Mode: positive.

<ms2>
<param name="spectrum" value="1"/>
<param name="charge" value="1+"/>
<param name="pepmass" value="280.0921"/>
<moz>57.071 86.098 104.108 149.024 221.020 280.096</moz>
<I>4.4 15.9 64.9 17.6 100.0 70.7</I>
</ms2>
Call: Best structure, with high confidence: Glycero-3-phosphocholine, C[N+](C)(C)CCOP(=O)([O-])OCC(O)CO (C8H20NO6P, [M+Na]+). (p = 0.97). RT 62 s.
Ranked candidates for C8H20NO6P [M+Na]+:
  Glycero-3-phosphocholine, C[N+](C)(C)CCOP(=O)([O-])OCC(O)CO, p=0.97
  other, p=0.03

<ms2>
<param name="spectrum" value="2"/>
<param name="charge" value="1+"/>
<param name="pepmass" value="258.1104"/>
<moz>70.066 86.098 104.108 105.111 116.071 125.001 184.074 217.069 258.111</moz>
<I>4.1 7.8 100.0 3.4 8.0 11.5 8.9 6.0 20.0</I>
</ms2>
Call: Neutral formula C8H20NO6P ([M+H]+); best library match Glycero-3-phosphocholine, SMILES [O-]P(=O)(OCC[N+](C)(C)C)OCC(O)CO. RT 63 s.

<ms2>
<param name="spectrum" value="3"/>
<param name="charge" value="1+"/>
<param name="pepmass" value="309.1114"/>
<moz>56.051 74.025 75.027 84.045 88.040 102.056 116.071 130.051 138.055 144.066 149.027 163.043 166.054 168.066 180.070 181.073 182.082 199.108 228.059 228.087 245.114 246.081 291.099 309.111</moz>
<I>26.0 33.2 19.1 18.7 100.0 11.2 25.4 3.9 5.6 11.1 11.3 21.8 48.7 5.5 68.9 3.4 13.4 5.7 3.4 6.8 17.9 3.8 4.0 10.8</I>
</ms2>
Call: Ion C11H21N2O6S+, likely [M+H]+ of C11H20N2O6S; structure open. (p = 0.98). RT 68 s.

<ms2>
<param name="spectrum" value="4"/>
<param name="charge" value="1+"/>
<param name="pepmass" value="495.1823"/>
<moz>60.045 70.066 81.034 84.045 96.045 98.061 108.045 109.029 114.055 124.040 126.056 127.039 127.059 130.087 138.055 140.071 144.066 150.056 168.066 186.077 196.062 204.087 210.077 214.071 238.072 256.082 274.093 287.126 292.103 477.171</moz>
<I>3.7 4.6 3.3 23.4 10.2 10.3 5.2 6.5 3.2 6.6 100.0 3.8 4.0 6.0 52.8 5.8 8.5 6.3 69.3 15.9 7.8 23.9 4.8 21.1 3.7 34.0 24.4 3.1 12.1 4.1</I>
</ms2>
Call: Ion formula C19H31N2O13+; adduct and structure open. Class: Organooxygen compounds. (p = 0.99). RT 68 s.

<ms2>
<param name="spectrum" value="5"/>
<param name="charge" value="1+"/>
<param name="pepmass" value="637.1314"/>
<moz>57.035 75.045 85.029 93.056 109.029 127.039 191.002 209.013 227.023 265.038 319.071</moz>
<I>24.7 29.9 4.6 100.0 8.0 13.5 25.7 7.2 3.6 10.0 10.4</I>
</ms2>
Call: Ion formula C18H37O20S2+; adduct and structure open. (p = 0.98). RT 69 s.
Ranked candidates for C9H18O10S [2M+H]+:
  O=S(=O)(O)CC1OC(OCC(O)CO)C(O)C(O)C1O, p=0.30
  O=S(=O)(O)CC1OC(OC(CO)CO)C(O)C(O)C1O, p=0.13
  other, p=0.57

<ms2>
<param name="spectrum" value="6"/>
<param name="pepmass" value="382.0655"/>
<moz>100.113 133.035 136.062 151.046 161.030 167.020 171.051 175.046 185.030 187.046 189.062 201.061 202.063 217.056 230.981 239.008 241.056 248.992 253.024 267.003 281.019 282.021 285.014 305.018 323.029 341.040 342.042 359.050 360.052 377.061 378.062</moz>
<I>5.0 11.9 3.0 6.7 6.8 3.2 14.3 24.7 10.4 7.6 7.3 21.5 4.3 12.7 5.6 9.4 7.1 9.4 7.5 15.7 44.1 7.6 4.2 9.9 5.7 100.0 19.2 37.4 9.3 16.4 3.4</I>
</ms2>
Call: Unassigned. RT 72 s.

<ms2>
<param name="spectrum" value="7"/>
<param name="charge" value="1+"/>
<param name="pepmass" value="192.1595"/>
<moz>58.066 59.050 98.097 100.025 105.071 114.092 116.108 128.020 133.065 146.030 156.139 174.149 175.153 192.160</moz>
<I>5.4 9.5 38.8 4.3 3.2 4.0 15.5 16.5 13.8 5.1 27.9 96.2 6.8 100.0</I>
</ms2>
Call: Formula C9H21NO3, ion [M+H]+. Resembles Triisopropanolamine (CC(O)CN(CC(C)O)CC(C)O) but not peak for peak; possibly an isomer. RT 75 s.

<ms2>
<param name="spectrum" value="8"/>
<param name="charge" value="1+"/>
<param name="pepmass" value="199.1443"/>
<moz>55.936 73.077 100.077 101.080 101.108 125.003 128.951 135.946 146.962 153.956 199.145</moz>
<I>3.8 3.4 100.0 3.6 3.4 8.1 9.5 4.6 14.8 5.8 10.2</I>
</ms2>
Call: Ion formula C10H19N2O2+; adduct and structure open. (p = 0.98). RT 167 s.

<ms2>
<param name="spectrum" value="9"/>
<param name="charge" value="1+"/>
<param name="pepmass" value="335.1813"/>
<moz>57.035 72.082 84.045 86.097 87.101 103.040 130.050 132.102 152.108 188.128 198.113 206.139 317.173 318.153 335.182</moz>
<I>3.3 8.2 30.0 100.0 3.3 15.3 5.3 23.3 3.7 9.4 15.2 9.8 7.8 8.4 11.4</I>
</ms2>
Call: Ion formula C14H27N2O7+; adduct and structure open. (p = 0.99). RT 179 s.

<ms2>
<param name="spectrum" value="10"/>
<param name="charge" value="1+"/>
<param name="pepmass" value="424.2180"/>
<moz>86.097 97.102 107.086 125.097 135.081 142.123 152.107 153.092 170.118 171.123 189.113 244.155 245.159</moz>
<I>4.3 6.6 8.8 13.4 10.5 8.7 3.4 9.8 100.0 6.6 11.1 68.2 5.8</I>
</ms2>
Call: Ion C18H34NO10+, likely [M+H]+ of C18H33NO10; structure open. Class: Fatty Acyls. (p = 0.96). RT 221 s.

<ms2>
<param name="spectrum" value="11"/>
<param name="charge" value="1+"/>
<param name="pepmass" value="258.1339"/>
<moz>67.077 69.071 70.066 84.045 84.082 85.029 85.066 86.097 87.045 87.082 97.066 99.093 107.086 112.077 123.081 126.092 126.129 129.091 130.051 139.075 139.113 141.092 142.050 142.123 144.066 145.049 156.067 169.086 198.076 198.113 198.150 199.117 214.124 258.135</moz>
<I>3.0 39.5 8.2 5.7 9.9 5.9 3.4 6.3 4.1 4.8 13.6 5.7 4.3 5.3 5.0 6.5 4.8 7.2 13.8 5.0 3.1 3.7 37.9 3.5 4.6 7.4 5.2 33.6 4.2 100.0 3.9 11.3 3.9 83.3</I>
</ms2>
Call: Ion formula C12H20NO5+; adduct and structure open. (p = 0.99). RT 230 s.

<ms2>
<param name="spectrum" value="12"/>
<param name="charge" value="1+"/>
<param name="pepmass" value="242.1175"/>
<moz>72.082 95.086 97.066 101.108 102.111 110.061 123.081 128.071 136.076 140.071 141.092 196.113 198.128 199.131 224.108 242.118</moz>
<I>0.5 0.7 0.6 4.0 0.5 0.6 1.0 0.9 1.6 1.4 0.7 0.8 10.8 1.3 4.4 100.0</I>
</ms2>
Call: Ion C15H16NO2+, likely [M+H]+ of C15H15NO2; structure open. (p = 0.95). RT 268 s.

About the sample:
Source given for the study: environmental samples
Extract: PPL solid-phase extraction
Material: algae extract
Method: laboratory 12
Title: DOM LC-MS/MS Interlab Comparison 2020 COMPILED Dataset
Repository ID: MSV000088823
